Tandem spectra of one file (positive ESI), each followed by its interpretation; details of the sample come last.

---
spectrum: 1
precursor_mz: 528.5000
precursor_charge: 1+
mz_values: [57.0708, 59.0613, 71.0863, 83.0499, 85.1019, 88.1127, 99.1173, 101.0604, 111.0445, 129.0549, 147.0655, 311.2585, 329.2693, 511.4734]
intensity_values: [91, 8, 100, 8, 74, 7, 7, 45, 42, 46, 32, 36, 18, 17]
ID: Fragments: 85.1019 C6H13+, 71.0863 C5H11+, 57.0708 C4H9+. C32H66NO4+; most likely C32H62O4 as [M+NH4]+. No structure assigned. (p = 0.99). It comes off at 3 s.
Ranked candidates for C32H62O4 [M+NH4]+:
  bis(11-methyldodecyl) hexanedioate, CC(C)CCCCCCCCCCOC(=O)CCCCC(=O)OCCCCCCCCCCC(C)C (23%)
  ditridecyl hexanedioate, CCCCCCCCCCCCCOC(=O)CCCCC(=O)OCCCCCCCCCCCCC (6%)
  bis(3-butylnonyl) hexanedioate, CCCCCCC(CCCC)CCOC(=O)CCCCC(=O)OCCC(CCCC)CCCCCC (5%)
  something else (66%)

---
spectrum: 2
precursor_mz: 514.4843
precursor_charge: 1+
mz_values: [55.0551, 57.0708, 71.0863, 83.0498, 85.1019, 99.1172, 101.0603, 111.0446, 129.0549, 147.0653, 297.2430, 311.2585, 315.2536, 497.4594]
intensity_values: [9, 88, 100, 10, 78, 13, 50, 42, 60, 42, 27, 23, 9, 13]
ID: C31H64NO4+; most likely C31H60O4 as [M+NH4]+. No structure assigned. Likely class: Fatty Acyls. (p = 0.99). It comes off at 4 s.
Ranked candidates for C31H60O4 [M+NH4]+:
  1-O-dodecyl 6-O-tridecyl hexanedioate, CCCCCCCCCCCCCOC(=O)CCCCC(=O)OCCCCCCCCCCCC (11%)
  CC(C)CCCCCCCCCCOC(=O)CCCCC(=O)OCCCCCCCCCC(C)C (in silico) (4%)
  something else (85%)

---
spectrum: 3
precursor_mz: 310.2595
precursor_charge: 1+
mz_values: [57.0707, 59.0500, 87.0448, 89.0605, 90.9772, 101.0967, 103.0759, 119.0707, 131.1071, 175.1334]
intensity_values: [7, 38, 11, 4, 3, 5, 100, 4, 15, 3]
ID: C15H36NO5+; most likely C15H32O5 as [M+NH4]+. No structure assigned. (p = 0.97). It comes off at 6 s.
Ranked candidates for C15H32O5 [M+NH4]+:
  CCCCOCCOCCOCOCCOCCCC (in silico) (19%)
  something else (81%)

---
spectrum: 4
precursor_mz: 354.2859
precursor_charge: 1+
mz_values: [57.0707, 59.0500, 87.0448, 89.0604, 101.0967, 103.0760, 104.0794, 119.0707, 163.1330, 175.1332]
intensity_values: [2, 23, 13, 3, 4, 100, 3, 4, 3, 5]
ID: Peaks explained: 175.1332 C9H19O3+, 103.0760 C5H11O2+, 87.0448 C4H7O2+, 59.0500 C3H7O+. C17H40NO6+; most likely C17H36O6 as [M+NH4]+. No structure assigned. (p = 0.95). It comes off at 10 s.
Ranked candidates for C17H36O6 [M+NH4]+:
  CCCCOCCOCCOCOCCOCCOCCCC (42%)
  something else (58%)

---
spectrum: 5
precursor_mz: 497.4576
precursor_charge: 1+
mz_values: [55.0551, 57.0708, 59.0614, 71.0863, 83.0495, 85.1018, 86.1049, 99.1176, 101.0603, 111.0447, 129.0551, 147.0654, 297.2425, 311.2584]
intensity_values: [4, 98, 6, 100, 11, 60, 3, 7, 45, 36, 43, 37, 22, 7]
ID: Fragment formulas: 101.0603 C5H9O2+, 85.1018 C6H13+, 71.0863 C5H11+, 57.0708 C4H9+. Ion formula C31H61O4+; adduct and structure open. (p = 0.99). It comes off at 12 s.

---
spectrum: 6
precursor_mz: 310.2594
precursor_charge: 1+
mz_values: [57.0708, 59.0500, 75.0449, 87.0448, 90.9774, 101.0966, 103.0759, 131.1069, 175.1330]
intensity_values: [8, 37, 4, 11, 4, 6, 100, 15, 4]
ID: Main product ions: 103.0759 C5H11O2+, 59.0500 C3H7O+. C15H36NO5+; most likely C15H32O5 as [M+NH4]+. No structure assigned. Likely class: Organooxygen compounds. (p = 0.97). It comes off at 16 s.
Ranked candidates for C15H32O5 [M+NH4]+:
  CCCCOCCOCCOCOCCOCCCC (in silico) (19%)
  something else (81%)

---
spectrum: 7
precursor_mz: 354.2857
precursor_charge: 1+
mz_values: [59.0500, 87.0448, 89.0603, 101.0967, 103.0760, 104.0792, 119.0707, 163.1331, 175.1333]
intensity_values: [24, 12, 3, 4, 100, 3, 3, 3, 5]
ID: C17H40NO6+; most likely C17H36O6 as [M+NH4]+. No structure assigned. (p = 0.95). It comes off at 18 s.
Ranked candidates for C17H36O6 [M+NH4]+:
  CCCCOCCOCCOCOCCOCCOCCCC (42%)
  something else (58%)

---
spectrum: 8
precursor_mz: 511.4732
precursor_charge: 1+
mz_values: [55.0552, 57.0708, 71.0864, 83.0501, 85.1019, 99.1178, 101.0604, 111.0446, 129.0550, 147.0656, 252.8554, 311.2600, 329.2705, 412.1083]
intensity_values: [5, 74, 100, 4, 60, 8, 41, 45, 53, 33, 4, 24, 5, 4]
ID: Peaks explained: 85.1019 C6H13+, 71.0864 C5H11+, 57.0708 C4H9+. Ion formula C32H63O4+; adduct and structure open. (p = 0.98). It comes off at 22 s.

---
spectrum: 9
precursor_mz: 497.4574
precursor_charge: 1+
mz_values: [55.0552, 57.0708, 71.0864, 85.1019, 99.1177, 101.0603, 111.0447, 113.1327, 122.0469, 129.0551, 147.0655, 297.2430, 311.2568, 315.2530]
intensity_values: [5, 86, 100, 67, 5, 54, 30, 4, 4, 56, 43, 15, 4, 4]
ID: Ion formula C31H61O4+; adduct and structure open. Likely class: Fatty Acyls. (p = 0.99). It comes off at 22 s.

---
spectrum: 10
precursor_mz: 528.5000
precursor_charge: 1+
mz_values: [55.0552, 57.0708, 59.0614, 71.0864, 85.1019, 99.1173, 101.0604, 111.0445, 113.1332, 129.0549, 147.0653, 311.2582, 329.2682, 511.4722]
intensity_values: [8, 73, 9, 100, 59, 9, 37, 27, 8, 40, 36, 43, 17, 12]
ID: C32H66NO4+; most likely C32H62O4 as [M+NH4]+. No structure assigned. (p = 0.99). It comes off at 23 s.
Ranked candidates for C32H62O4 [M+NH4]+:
  bis(11-methyldodecyl) hexanedioate, CC(C)CCCCCCCCCCOC(=O)CCCCC(=O)OCCCCCCCCCCC(C)C (23%)
  ditridecyl hexanedioate, CCCCCCCCCCCCCOC(=O)CCCCC(=O)OCCCCCCCCCCCCC (6%)
  bis(3-butylnonyl) hexanedioate, CCCCCCC(CCCC)CCOC(=O)CCCCC(=O)OCCC(CCCC)CCCCCC (5%)
  something else (66%)

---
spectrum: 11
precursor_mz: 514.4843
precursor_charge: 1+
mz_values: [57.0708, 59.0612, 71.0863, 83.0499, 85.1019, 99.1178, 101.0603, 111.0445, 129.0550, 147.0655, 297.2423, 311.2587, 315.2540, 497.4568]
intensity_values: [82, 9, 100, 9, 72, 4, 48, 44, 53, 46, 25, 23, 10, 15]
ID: Fragments: 71.0863 C5H11+, 57.0708 C4H9+. C31H64NO4+; most likely C31H60O4 as [M+NH4]+. No structure assigned. (p = 0.99). It comes off at 23 s.
Ranked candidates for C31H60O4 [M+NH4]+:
  1-O-dodecyl 6-O-tridecyl hexanedioate, CCCCCCCCCCCCCOC(=O)CCCCC(=O)OCCCCCCCCCCCC (11%)
  CC(C)CCCCCCCCCCOC(=O)CCCCC(=O)OCCCCCCCCCC(C)C (in silico) (4%)
  something else (85%)

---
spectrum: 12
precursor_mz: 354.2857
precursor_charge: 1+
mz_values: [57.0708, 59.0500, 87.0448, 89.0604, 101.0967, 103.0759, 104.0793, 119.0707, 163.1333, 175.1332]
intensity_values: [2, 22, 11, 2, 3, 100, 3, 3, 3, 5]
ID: C17H40NO6+; most likely C17H36O6 as [M+NH4]+. No structure assigned. Likely class: Organooxygen compounds. (p = 0.95). It comes off at 28 s.
Ranked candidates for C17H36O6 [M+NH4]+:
  CCCCOCCOCCOCOCCOCCOCCCC (42%)
  something else (58%)

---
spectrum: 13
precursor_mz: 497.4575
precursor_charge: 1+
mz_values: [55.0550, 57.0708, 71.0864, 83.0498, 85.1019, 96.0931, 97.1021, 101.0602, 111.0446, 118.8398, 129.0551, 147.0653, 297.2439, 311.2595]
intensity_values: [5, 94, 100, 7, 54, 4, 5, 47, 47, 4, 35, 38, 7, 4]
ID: Fragment formulas: 85.1019 C6H13+, 71.0864 C5H11+, 57.0708 C4H9+. Ion formula C31H61O4+; adduct and structure open. (p = 0.99). It comes off at 31 s.

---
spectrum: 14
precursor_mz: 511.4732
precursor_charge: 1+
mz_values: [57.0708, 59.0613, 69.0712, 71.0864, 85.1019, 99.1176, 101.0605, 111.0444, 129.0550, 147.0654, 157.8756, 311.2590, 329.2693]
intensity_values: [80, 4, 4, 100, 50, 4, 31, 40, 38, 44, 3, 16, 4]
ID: Ion formula C32H63O4+; adduct and structure open. (p = 0.98). It comes off at 31 s.

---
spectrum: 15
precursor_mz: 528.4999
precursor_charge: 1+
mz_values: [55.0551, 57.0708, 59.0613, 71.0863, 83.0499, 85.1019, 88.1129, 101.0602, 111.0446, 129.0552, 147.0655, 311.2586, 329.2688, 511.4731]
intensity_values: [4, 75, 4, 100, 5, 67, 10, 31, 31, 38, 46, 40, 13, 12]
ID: C32H66NO4+; most likely C32H62O4 as [M+NH4]+. No structure assigned. (p = 0.99). It comes off at 32 s.
Ranked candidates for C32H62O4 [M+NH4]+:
  bis(11-methyldodecyl) hexanedioate, CC(C)CCCCCCCCCCOC(=O)CCCCC(=O)OCCCCCCCCCCC(C)C (23%)
  ditridecyl hexanedioate, CCCCCCCCCCCCCOC(=O)CCCCC(=O)OCCCCCCCCCCCCC (6%)
  bis(3-butylnonyl) hexanedioate, CCCCCCC(CCCC)CCOC(=O)CCCCC(=O)OCCC(CCCC)CCCCCC (5%)
  something else (66%)

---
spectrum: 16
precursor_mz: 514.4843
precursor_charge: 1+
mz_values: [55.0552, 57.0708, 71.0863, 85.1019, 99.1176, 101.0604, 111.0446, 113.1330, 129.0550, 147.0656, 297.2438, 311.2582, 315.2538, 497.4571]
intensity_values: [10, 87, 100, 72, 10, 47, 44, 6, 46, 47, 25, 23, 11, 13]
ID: C31H64NO4+; most likely C31H60O4 as [M+NH4]+. No structure assigned. Likely class: Fatty Acyls. (p = 0.99). It comes off at 33 s.
Ranked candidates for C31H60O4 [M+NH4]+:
  1-O-dodecyl 6-O-tridecyl hexanedioate, CCCCCCCCCCCCCOC(=O)CCCCC(=O)OCCCCCCCCCCCC (11%)
  CC(C)CCCCCCCCCCOC(=O)CCCCC(=O)OCCCCCCCCCC(C)C (in silico) (4%)
  something else (85%)

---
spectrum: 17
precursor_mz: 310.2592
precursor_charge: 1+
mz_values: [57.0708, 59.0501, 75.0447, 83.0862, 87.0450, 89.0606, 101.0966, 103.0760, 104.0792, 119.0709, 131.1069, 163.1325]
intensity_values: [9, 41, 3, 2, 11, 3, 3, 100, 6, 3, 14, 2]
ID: Fragment formulas: 103.0760 C5H11O2+, 59.0501 C3H7O+. C15H36NO5+; most likely C15H32O5 as [M+NH4]+. No structure assigned. (p = 0.97). It comes off at 35 s.
Ranked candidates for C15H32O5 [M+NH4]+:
  CCCCOCCOCCOCOCCOCCCC (in silico) (19%)
  something else (81%)

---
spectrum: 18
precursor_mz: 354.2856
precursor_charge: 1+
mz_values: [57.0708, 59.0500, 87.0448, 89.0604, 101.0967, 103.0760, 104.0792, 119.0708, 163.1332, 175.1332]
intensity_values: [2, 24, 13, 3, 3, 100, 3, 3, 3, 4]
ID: Fragments: 175.1332 C9H19O3+, 103.0760 C5H11O2+, 87.0448 C4H7O2+, 59.0500 C3H7O+. C17H40NO6+; most likely C17H36O6 as [M+NH4]+. No structure assigned. Likely class: Organooxygen compounds. (p = 0.95). It comes off at 36 s.
Ranked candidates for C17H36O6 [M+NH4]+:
  CCCCOCCOCCOCOCCOCCOCCCC (42%)
  something else (58%)

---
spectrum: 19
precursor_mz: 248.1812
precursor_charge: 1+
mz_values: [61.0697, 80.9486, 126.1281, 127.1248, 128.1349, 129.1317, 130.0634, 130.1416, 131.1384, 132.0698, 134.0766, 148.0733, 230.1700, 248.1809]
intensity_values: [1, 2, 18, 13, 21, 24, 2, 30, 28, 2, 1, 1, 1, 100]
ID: Unknown. It comes off at 41 s.

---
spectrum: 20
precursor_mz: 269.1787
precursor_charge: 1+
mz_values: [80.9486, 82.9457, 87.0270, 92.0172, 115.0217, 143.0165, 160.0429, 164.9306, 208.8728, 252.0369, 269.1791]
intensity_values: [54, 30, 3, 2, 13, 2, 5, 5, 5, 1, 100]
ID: No confident match or formula. It comes off at 42 s.

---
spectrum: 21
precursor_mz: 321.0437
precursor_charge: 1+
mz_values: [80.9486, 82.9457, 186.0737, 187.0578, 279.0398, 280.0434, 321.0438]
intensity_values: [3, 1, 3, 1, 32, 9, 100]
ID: Not annotated. It comes off at 47 s.

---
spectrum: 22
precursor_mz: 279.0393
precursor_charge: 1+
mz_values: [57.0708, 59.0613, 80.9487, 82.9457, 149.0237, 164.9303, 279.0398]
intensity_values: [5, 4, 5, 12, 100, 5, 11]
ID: Unassigned. It comes off at 48 s.

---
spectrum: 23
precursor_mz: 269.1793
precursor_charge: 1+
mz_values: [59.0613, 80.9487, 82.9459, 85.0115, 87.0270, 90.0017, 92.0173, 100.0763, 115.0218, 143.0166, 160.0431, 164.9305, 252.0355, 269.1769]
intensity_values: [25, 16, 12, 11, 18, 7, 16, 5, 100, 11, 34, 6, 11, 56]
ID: Unknown. It comes off at 51 s.

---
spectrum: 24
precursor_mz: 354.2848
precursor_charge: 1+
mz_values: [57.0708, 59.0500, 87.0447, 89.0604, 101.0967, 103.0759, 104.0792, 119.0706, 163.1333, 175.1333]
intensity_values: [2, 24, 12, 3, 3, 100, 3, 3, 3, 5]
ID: C17H40NO6+; most likely C17H36O6 as [M+NH4]+. No structure assigned. (p = 0.95). It comes off at 56 s.
Ranked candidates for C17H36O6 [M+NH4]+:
  CCCCOCCOCCOCOCCOCCOCCCC (42%)
  something else (58%)

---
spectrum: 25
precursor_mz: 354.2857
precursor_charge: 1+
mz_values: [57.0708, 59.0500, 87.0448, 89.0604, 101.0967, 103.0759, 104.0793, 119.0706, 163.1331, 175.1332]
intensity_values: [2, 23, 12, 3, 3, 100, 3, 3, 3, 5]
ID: C17H40NO6+; most likely C17H36O6 as [M+NH4]+. No structure assigned. Likely class: Organooxygen compounds. (p = 0.95). It comes off at 66 s.
Ranked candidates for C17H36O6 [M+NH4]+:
  CCCCOCCOCCOCOCCOCCOCCCC (42%)
  something else (58%)

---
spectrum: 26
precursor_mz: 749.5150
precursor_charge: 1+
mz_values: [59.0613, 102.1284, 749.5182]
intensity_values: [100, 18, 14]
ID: No annotation. It comes off at 72 s.

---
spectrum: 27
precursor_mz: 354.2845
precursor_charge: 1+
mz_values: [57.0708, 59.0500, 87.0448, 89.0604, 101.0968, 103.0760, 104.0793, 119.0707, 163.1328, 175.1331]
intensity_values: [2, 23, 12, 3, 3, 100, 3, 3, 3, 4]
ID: Fragments: 103.0760 C5H11O2+, 87.0448 C4H7O2+, 59.0500 C3H7O+. C17H40NO6+; most likely C17H36O6 as [M+NH4]+. No structure assigned. (p = 0.95). It comes off at 75 s.
Ranked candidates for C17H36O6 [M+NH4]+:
  CCCCOCCOCCOCOCCOCCOCCCC (42%)
  something else (58%)

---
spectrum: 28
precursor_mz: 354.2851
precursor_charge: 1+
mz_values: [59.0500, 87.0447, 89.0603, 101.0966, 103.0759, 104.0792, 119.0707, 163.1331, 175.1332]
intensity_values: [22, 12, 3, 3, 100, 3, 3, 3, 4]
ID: C17H40NO6+; most likely C17H36O6 as [M+NH4]+. No structure assigned. Likely class: Organooxygen compounds. (p = 0.95). It comes off at 85 s.
Ranked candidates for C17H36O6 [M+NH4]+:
  CCCCOCCOCCOCOCCOCCOCCCC (42%)
  something else (58%)

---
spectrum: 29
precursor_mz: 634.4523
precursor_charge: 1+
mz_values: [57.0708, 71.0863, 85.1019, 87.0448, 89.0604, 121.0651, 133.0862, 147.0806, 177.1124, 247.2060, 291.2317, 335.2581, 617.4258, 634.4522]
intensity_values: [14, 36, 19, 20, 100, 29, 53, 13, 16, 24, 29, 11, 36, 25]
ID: Putatively Nonoxynol-9 (C33H60O10, [M+NH4]+): CCCCCCCCCc1ccc(OCCOCCOCCOCCOCCOCCOCCOCCOCCO)cc1. It comes off at 90 s.

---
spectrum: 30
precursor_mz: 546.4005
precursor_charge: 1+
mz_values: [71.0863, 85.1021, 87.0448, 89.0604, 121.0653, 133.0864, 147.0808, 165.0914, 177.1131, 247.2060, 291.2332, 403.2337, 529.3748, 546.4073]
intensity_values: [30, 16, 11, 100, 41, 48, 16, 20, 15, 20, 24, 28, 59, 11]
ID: Ion formula C29H56NO8+; adduct and structure open. (p = 1.00). It comes off at 93 s.

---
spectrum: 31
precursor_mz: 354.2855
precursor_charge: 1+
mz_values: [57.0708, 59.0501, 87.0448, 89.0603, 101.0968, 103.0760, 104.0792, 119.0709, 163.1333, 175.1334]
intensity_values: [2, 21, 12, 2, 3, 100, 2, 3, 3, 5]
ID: Peaks explained: 175.1334 C9H19O3+, 103.0760 C5H11O2+, 87.0448 C4H7O2+, 59.0501 C3H7O+. C17H40NO6+; most likely C17H36O6 as [M+NH4]+. No structure assigned. (p = 0.95). It comes off at 95 s.
Ranked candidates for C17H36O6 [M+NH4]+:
  CCCCOCCOCCOCOCCOCCOCCCC (42%)
  something else (58%)

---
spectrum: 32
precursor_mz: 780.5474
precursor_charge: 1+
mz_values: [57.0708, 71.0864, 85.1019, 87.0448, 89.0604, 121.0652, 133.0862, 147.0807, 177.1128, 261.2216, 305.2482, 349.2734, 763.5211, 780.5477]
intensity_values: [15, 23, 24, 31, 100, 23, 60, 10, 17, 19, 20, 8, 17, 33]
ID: C40H78NO13+; most likely C40H74O13 as [M+NH4]+. No structure assigned. (p = 0.90). It comes off at 95 s.
Ranked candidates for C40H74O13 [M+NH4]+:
  CCCCCCCCCCc1ccc(OCCOCCOCCOCCOCCOCCOCCOCCOCCOCCOCCOCCO)cc1 (in silico) (13%)
  something else (87%)

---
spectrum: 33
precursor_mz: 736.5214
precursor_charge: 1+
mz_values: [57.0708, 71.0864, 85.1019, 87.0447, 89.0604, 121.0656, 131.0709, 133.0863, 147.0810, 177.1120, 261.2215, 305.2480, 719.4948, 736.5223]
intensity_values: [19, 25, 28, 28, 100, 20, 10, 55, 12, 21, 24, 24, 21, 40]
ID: C38H74NO12+; most likely C38H70O12 as [M+NH4]+. No structure assigned. (p = 0.91). It comes off at 96 s.
Ranked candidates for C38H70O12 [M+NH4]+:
  CCCCCCCCCCc1ccc(OCCOCCOCCOCCOCCOCCOCCOCCOCCOCCOCCO)cc1 (in silico) (16%)
  something else (84%)

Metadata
Organism: Homo sapiens
Run details: extract: chloroform/methanol (2:1); method: positive mode (ESI+); material: plasma
Title: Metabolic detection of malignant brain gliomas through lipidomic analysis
